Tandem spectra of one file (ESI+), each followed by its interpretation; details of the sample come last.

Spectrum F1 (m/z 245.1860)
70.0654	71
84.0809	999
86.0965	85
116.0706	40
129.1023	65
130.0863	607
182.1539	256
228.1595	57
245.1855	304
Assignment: Ion C12H25N2O3+, likely [M+H]+ of C12H24N2O3; structure open. Elutes at 0.4 min.
Peak formulas, by exact mass: 70.0654: C4H8N+ (loss of C8H17NO3); 84.0809: C5H10N+ (loss of C7H15NO3); 86.0965: C5H12N+ (loss of C7H13NO3); 116.0706: C5H10NO2+ (loss of C7H15NO); 129.1023: C6H13N2O+ (loss of C6H12O2); 130.0863: C6H12NO2+ (loss of C6H13NO); 182.1539: C11H20NO+ (loss of CH5NO2); 228.1595: C12H22NO3+ (loss of NH3); 245.1855: C12H25N2O3+ (precursor)

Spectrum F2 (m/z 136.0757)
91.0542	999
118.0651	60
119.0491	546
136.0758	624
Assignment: The ion is C8H10NO+. Elutes at 0.5 min.
Peak formulas, by exact mass: 91.0542: C7H7+ (loss of CH3NO); 118.0651: C8H8N+ (loss of H2O); 119.0491: C8H7O+ (loss of NH3); 136.0758: C8H10NO+ (precursor)

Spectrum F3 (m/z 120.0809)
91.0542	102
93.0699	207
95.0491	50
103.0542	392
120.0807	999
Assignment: The ion is C8H10N+. Elutes at 0.5 min.
Peak formulas, by exact mass: 91.0542: C7H7+ (loss of CH3N); 93.0699: C7H9+ (loss of HCN); 103.0542: C8H7+ (loss of NH3); 120.0807: C8H10N+ (precursor)

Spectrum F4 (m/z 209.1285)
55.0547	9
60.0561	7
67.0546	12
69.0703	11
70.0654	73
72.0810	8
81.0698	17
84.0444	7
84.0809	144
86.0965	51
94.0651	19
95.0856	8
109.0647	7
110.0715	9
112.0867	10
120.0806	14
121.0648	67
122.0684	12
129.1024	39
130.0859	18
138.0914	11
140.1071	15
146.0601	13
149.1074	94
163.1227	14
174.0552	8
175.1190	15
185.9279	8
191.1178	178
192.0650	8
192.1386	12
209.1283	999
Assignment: The ion is C11H17N2O2+. Elutes at 0.5 min.
Peak formulas, by exact mass: 55.0547: C4H7+ (loss of C7H10N2O2); 67.0546: C5H7+ (loss of C6H10N2O2); 69.0703: C5H9+ (loss of C6H8N2O2); 70.0654: C4H8N+ (loss of C7H9NO2); 72.0810: C4H10N+ (loss of C7H7NO2); 81.0698: C6H9+ (loss of C5H8N2O2); 84.0444: C4H6NO+ (loss of C7H11NO); 84.0809: C5H10N+ (loss of C6H7NO2); 86.0965: C5H12N+ (loss of C6H5NO2); 94.0651: C6H8N+ (loss of C5H9NO2); 95.0856: C7H11+ (loss of C4H6N2O2); 109.0647: C7H9O+ (loss of C4H8N2O); 120.0806: C8H10N+ (loss of C3H7NO2); 121.0648: C8H9O+ (loss of C3H8N2O); 129.1024: C6H13N2O+ (loss of C5H4O); 130.0859: C6H12NO2+ (loss of C5H5N); 138.0914: C8H12NO+ (loss of C3H5NO); 140.1071: C8H14NO+ (loss of C3H3NO); 146.0601: C9H8NO+ (loss of C2H9NO); 149.1074: C9H13N2+ (loss of C2H4O2); 163.1227: C10H15N2+ (loss of CH2O2); 191.1178: C11H15N2O+ (loss of H2O); 209.1283: C11H17N2O2+ (precursor)

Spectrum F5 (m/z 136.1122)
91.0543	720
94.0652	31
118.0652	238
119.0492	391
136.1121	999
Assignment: The ion is C9H14N+. Elutes at 0.5 min.
Peak formulas, by exact mass: 91.0543: C7H7+ (loss of C2H7N); 94.0652: C6H8N+ (loss of C3H6); 136.1121: C9H14N+ (precursor)

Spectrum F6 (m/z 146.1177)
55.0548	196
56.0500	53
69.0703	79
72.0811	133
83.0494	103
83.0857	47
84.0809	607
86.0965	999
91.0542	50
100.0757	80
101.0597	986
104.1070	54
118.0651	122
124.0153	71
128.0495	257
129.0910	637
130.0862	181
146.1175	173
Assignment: The ion is C7H16NO2+. Elutes at 0.5 min.
Peak formulas, by exact mass: 55.0548: C4H7+ (loss of C3H9NO2); 56.0500: C3H6N+ (loss of C4H10O2); 69.0703: C5H9+ (loss of C2H7NO2); 72.0811: C4H10N+ (loss of C3H6O2); 83.0494: C5H7O+ (loss of C2H9NO); 83.0857: C6H11+ (loss of CH5NO2); 84.0809: C5H10N+ (loss of C2H6O2); 86.0965: C5H12N+ (loss of C2H4O2); 100.0757: C5H10NO+ (loss of C2H6O); 101.0597: C5H9O2+ (loss of C2H7N); 104.1070: C5H14NO+ (loss of C2H2O); 129.0910: C7H13O2+ (loss of NH3); 130.0862: C6H12NO2+ (loss of CH4); 146.1175: C7H16NO2+ (precursor)

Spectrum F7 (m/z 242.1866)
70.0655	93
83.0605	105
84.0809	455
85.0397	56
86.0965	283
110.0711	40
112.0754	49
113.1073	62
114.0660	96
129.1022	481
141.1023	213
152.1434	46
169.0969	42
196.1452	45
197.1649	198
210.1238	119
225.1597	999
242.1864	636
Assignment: Ion C12H24N3O2+, likely [M+H]+ of C12H23N3O2; structure open. Elutes at 0.5 min.
Peak formulas, by exact mass: 70.0655: C4H8N+ (loss of C8H16N2O2); 83.0605: C4H7N2+ (loss of C8H17NO2); 84.0809: C5H10N+ (loss of C7H14N2O2); 85.0397: C3H5N2O+ (loss of C9H19NO); 86.0965: C5H12N+ (loss of C7H12N2O2); 110.0711: C5H8N3+ (loss of C7H16O2); 112.0754: C6H10NO+ (loss of C6H14N2O); 113.1073: C6H13N2+ (loss of C6H11NO2); 114.0660: C4H8N3O+ (loss of C8H16O); 129.1022: C6H13N2O+ (loss of C6H11NO); 141.1023: C7H13N2O+ (loss of C5H11NO); 152.1434: C10H18N+ (loss of C2H6N2O2); 169.0969: C8H13N2O2+ (loss of C4H11N); 196.1452: C10H18N3O+ (loss of C2H6O); 197.1649: C11H21N2O+ (loss of CH3NO); 225.1597: C12H21N2O2+ (loss of NH3); 242.1864: C12H24N3O2+ (precursor)
Candidates for C12H23N3O2 [M+H]+, with the chance of each: 3-(4-aminobutyl)-6-(2-methylpropyl)piperazine-2,5-dione, CC(C)CC1NC(=O)C(CCCCN)NC1=O, p=40%; 3-(4-aminobutyl)-6-[(2S)-butan-2-yl]piperazine-2,5-dione, CCC(C)C1NC(=O)C(CCCCN)NC1=O (in silico), p=10%; none of these, p=50%

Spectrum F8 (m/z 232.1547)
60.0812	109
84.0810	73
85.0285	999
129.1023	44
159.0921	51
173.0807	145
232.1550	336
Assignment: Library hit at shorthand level: CAR 4:0 | C11H22NO4 | [M]+. The spectrum gives chain length, not branching or attachment site. Belongs to acylcarnitine. Elutes at 0.6 min.
Peak formulas, by exact mass: 60.0812: C3H10N+ (loss of C8H12O4); 85.0285: C4H5O2+ (loss of C7H17NO2); 173.0807: C8H13O4+ (loss of C3H9N); 232.1550: C11H22NO4+ (precursor)

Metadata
Source given for the study: environmental samples
Mass spectrometer: Q Exactive
Study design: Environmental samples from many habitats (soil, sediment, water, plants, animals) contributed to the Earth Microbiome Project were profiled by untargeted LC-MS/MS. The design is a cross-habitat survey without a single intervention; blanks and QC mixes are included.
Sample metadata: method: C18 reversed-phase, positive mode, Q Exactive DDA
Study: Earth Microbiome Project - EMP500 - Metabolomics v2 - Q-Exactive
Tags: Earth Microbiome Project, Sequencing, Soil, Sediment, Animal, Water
